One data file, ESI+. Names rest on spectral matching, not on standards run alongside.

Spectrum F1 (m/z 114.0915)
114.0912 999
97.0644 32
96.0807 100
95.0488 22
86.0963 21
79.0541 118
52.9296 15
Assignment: Composition C6H12NO+; not identified further. Retention 4.1 min.
Assigned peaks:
  114.0912: C6H12NO+ (precursor)
  97.0644: C6H9O+ loss of NH3
  96.0807: C6H10N+ loss of H2O
  86.0963: C5H12N+ loss of CO
  79.0541: C6H7+ loss of H2O + NH3

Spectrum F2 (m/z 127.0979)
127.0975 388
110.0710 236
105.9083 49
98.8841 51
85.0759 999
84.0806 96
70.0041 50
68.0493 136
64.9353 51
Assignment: Ion C5H11N4+, likely [M+H]+ of C5H10N4; structure open. Class: Organonitrogen compounds. Retention 4.1 min.
Ranked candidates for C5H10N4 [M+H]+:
  2-(3-cyanopropyl)guanidine, N#CCCCN=C(N)N, p=49%
  5,6-dihydro-1H-pyridazine-2-carboximidamide, N=C(N)N1C=CCCN1, p=4%
  other, p=47%
Assigned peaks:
  127.0975: C5H11N4+ (precursor)
  110.0710: C5H8N3+ loss of NH3
  85.0759: C4H9N2+ loss of CH2N2
  68.0493: C4H6N+ loss of CH5N3

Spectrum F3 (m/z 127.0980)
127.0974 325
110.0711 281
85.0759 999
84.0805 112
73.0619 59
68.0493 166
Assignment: Ion C5H11N4+, likely [M+H]+ of C5H10N4; structure open. Class: Organonitrogen compounds. Retention 4.3 min.
Ranked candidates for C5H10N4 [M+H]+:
  2-(3-cyanopropyl)guanidine, N#CCCCN=C(N)N, p=49%
  5,6-dihydro-1H-pyridazine-2-carboximidamide, N=C(N)N1C=CCCN1, p=4%
  other, p=47%
Assigned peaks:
  127.0974: C5H11N4+ (precursor)
  110.0711: C5H8N3+ loss of NH3
  85.0759: C4H9N2+ loss of CH2N2
  68.0493: C4H6N+ loss of CH5N3

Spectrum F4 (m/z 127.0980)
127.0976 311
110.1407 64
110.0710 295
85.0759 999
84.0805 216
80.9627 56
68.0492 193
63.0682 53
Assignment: Ion C5H11N4+, likely [M+H]+ of C5H10N4; structure open. Class: Organonitrogen compounds. Retention 4.4 min.
Ranked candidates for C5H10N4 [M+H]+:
  2-(3-cyanopropyl)guanidine, N#CCCCN=C(N)N, p=49%
  5,6-dihydro-1H-pyridazine-2-carboximidamide, N=C(N)N1C=CCCN1, p=4%
  other, p=47%
Assigned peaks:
  127.0976: C5H11N4+ (precursor)
  110.0710: C5H8N3+ loss of NH3
  85.0759: C4H9N2+ loss of CH2N2
  68.0492: C4H6N+ loss of CH5N3

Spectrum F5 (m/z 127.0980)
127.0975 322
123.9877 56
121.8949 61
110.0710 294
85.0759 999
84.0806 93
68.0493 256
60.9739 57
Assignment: Ion C5H11N4+, likely [M+H]+ of C5H10N4; structure open. Class: Organonitrogen compounds. Retention 4.5 min.
Ranked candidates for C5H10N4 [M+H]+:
  2-(3-cyanopropyl)guanidine, N#CCCCN=C(N)N, p=49%
  5,6-dihydro-1H-pyridazine-2-carboximidamide, N=C(N)N1C=CCCN1, p=4%
  other, p=47%
Assigned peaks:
  127.0975: C5H11N4+ (precursor)
  110.0710: C5H8N3+ loss of NH3
  85.0759: C4H9N2+ loss of CH2N2
  68.0493: C4H6N+ loss of CH5N3

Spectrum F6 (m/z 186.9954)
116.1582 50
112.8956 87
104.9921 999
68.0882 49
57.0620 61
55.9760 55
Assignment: Unassigned. Retention 4.5 min.

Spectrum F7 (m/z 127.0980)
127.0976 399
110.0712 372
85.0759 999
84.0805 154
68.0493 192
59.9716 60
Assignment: Ion C5H11N4+, likely [M+H]+ of C5H10N4; structure open. Class: Organonitrogen compounds. Retention 4.6 min.
Ranked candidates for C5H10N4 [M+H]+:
  2-(3-cyanopropyl)guanidine, N#CCCCN=C(N)N, p=49%
  5,6-dihydro-1H-pyridazine-2-carboximidamide, N=C(N)N1C=CCCN1, p=4%
  other, p=47%
Assigned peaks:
  127.0976: C5H11N4+ (precursor)
  110.0712: C5H8N3+ loss of NH3
  85.0759: C4H9N2+ loss of CH2N2
  68.0493: C4H6N+ loss of CH5N3

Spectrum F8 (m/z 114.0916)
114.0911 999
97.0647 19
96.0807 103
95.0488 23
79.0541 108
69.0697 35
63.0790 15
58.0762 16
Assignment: Composition C6H12NO+; not identified further. Retention 4.7 min.
Assigned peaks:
  114.0911: C6H12NO+ (precursor)
  97.0647: C6H9O+ loss of NH3
  96.0807: C6H10N+ loss of H2O
  79.0541: C6H7+ loss of H2O + NH3
  69.0697: C5H9+ loss of CH3NO

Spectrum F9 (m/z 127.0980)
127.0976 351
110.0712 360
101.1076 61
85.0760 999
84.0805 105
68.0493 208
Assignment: Ion C5H11N4+, likely [M+H]+ of C5H10N4; structure open. Class: Organonitrogen compounds. Retention 4.8 min.
Ranked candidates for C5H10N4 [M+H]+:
  2-(3-cyanopropyl)guanidine, N#CCCCN=C(N)N, p=49%
  5,6-dihydro-1H-pyridazine-2-carboximidamide, N=C(N)N1C=CCCN1, p=4%
  other, p=47%
Assigned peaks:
  127.0976: C5H11N4+ (precursor)
  110.0712: C5H8N3+ loss of NH3
  85.0760: C4H9N2+ loss of CH2N2
  68.0493: C4H6N+ loss of CH5N3

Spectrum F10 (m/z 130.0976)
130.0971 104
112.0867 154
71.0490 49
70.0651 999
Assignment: Ion C5H12N3O+, likely [M+H]+ of C5H11N3O; structure open. Retention 5.3 min.
Ranked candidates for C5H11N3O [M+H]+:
  4-guanidinobutanal, N=C(N)NCCCC=O, p=25%
  2-hydroxypyrrolidine-1-carboximidamide, N=C(N)N1CCCC1O, p=15%
  other, p=60%
Assigned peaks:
  130.0971: C5H12N3O+ (precursor)
  112.0867: C5H10N3+ loss of H2O
  71.0490: C4H7O+ loss of CH5N3
  70.0651: C4H8N+ loss of CH4N2O

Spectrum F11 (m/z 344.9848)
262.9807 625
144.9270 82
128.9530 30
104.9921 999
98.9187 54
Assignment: No confident match or formula. Retention 5.8 min.

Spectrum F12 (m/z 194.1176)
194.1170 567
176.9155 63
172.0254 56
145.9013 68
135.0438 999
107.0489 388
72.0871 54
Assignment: Composition C11H16NO2+; not identified further. Retention 5.9 min.
Assigned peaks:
  194.1170: C11H16NO2+ (precursor)
  135.0438: C8H7O2+ loss of C3H9N
  107.0489: C7H7O+ loss of C4H9NO

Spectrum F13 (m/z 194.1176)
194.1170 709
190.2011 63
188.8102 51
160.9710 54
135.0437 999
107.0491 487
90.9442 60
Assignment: Composition C11H16NO2+; not identified further. Retention 6.0 min.
Ranked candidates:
  (4-carboxyphenyl)methyl-trimethylazanium, C[N+](C)(C)Cc1ccc(C(=O)O)cc1 as [M]+, p=14%
  2-phenyl-2-(trimethylazaniumyl)acetate, C[N+](C)(C)C(C(=O)[O-])c1ccccc1 as [M+H]+, p=3%
  C[N+](C)(C)CC(=O)c1ccc(O)cc1 as [M]+ (in silico), p=3%
  other, p=80%
Assigned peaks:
  194.1170: C11H16NO2+ (precursor)
  135.0437: C8H7O2+ loss of C3H9N
  107.0491: C7H7O+ loss of C4H9NO

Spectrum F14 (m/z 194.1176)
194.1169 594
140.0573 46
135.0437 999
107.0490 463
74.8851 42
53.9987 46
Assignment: Composition C11H16NO2+; not identified further. Retention 6.1 min.
Assigned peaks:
  194.1169: C11H16NO2+ (precursor)
  135.0437: C8H7O2+ loss of C3H9N
  107.0490: C7H7O+ loss of C4H9NO

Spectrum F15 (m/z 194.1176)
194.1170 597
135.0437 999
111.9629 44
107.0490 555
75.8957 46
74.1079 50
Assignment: Composition C11H16NO2+; not identified further. Retention 6.2 min.
Assigned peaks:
  194.1170: C11H16NO2+ (precursor)
  135.0437: C8H7O2+ loss of C3H9N
  107.0490: C7H7O+ loss of C4H9NO

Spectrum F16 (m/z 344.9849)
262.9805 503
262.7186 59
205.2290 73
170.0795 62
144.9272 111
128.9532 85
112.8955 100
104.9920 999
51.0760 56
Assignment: Not annotated. Retention 6.2 min.

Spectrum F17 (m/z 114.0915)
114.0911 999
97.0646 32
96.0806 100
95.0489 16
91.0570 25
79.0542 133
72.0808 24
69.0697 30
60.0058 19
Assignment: Composition C6H12NO+; not identified further. Retention 6.3 min.
Assigned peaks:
  114.0911: C6H12NO+ (precursor)
  97.0646: C6H9O+ loss of NH3
  96.0806: C6H10N+ loss of H2O
  79.0542: C6H7+ loss of H2O + NH3
  72.0808: C4H10N+ loss of C2H2O
  69.0697: C5H9+ loss of CH3NO

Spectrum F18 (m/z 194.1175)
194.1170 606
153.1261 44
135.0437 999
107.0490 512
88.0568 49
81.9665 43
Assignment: Composition C11H16NO2+; not identified further. Retention 6.3 min.
Assigned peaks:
  194.1170: C11H16NO2+ (precursor)
  135.0437: C8H7O2+ loss of C3H9N
  107.0490: C7H7O+ loss of C4H9NO

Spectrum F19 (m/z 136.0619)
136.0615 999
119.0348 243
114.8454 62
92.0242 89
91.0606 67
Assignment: Composition C5H6N5+; not identified further. Class: Imidazopyrimidines. Retention 6.4 min.
Assigned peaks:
  136.0615: C5H6N5+ (precursor)
  119.0348: C5H3N4+ loss of NH3
  92.0242: C4H2N3+ loss of CH4N2

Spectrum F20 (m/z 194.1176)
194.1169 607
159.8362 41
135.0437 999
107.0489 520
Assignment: Composition C11H16NO2+; not identified further. Retention 6.5 min.
Assigned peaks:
  194.1169: C11H16NO2+ (precursor)
  135.0437: C8H7O2+ loss of C3H9N
  107.0489: C7H7O+ loss of C4H9NO

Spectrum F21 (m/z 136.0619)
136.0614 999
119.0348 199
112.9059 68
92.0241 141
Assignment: Composition C5H6N5+; not identified further. Retention 6.5 min.
Assigned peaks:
  136.0614: C5H6N5+ (precursor)
  119.0348: C5H3N4+ loss of NH3
  92.0241: C4H2N3+ loss of CH4N2

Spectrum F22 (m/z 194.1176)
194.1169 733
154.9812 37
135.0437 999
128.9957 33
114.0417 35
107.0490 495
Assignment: Composition C11H16NO2+; not identified further. Retention 6.5 min.
Assigned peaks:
  194.1169: C11H16NO2+ (precursor)
  135.0437: C8H7O2+ loss of C3H9N
  107.0490: C7H7O+ loss of C4H9NO

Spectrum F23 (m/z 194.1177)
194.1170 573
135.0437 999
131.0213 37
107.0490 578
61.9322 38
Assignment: Composition C11H16NO2+; not identified further. Retention 6.6 min.
Assigned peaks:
  194.1170: C11H16NO2+ (precursor)
  135.0437: C8H7O2+ loss of C3H9N
  107.0490: C7H7O+ loss of C4H9NO

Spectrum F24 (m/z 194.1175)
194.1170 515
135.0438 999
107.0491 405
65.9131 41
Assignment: Composition C11H16NO2+; not identified further. Retention 6.7 min.
Assigned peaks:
  194.1170: C11H16NO2+ (precursor)
  135.0438: C8H7O2+ loss of C3H9N
  107.0491: C7H7O+ loss of C4H9NO

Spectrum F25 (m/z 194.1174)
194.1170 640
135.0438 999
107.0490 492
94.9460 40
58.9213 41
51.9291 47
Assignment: Composition C11H16NO2+; not identified further. Retention 6.8 min.
Assigned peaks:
  194.1170: C11H16NO2+ (precursor)
  135.0438: C8H7O2+ loss of C3H9N
  107.0490: C7H7O+ loss of C4H9NO

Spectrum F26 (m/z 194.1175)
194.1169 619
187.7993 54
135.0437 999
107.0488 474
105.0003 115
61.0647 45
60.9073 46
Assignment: Composition C11H16NO2+; not identified further. Retention 6.9 min.
Assigned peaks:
  194.1169: C11H16NO2+ (precursor)
  135.0437: C8H7O2+ loss of C3H9N
  107.0488: C7H7O+ loss of C4H9NO
  61.0647: C3H9O+

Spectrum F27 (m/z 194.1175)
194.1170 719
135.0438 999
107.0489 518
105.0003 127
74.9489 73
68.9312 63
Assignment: Composition C11H16NO2+; not identified further. Retention 7.0 min.
Assigned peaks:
  194.1170: C11H16NO2+ (precursor)
  135.0438: C8H7O2+ loss of C3H9N
  107.0489: C7H7O+ loss of C4H9NO

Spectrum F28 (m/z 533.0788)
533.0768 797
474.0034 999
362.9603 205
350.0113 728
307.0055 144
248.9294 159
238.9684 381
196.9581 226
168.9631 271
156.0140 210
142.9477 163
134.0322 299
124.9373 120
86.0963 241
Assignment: No annotation. Retention 7.2 min.

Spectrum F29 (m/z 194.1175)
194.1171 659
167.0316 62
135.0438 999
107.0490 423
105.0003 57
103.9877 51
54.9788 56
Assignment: Composition C11H16NO2+; not identified further. Retention 7.2 min.
Assigned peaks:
  194.1171: C11H16NO2+ (precursor)
  135.0438: C8H7O2+ loss of C3H9N
  107.0490: C7H7O+ loss of C4H9NO

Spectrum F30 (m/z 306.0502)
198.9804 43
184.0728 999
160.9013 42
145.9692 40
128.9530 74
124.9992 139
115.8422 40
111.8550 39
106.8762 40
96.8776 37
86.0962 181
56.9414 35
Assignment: No confident match or formula. Retention 7.2 min.

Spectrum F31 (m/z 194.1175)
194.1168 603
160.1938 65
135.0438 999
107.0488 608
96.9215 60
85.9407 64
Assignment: Composition C11H16NO2+; not identified further. Retention 7.2 min.
Assigned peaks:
  194.1168: C11H16NO2+ (precursor)
  135.0438: C8H7O2+ loss of C3H9N
  107.0488: C7H7O+ loss of C4H9NO

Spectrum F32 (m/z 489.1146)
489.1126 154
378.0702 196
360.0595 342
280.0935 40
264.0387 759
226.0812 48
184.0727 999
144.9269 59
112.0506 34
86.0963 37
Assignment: [M]+, C14H27N4O11P2, C[N+](C)(C)CCOP(=O)(O)OP(=O)(O)OCC1OC(n2ccc(N)nc2=O)C(O)C1O, Citicoline [level 2]. Compound class: Pyrimidine nucleotides. Retention 7.3 min.
Assigned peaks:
  489.1126: C14H27N4O11P2+ (precursor)
  360.0595: C12H15N3O8P+
  280.0935: C12H14N3O5+
  264.0387: C7H11N3O6P+
  112.0506: C4H6N3O+ (*n1ccc(N)nc1=O)
  86.0963: C5H12N+

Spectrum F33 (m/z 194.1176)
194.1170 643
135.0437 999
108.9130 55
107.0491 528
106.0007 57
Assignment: Composition C11H16NO2+; not identified further. Retention 7.3 min.
Assigned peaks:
  194.1170: C11H16NO2+ (precursor)
  135.0437: C8H7O2+ loss of C3H9N
  107.0491: C7H7O+ loss of C4H9NO

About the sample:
Mass spectrometer: Thermo Fusion
Sample metadata: material: metabolite standards; method: positive ion mode; run type: standard
Dataset: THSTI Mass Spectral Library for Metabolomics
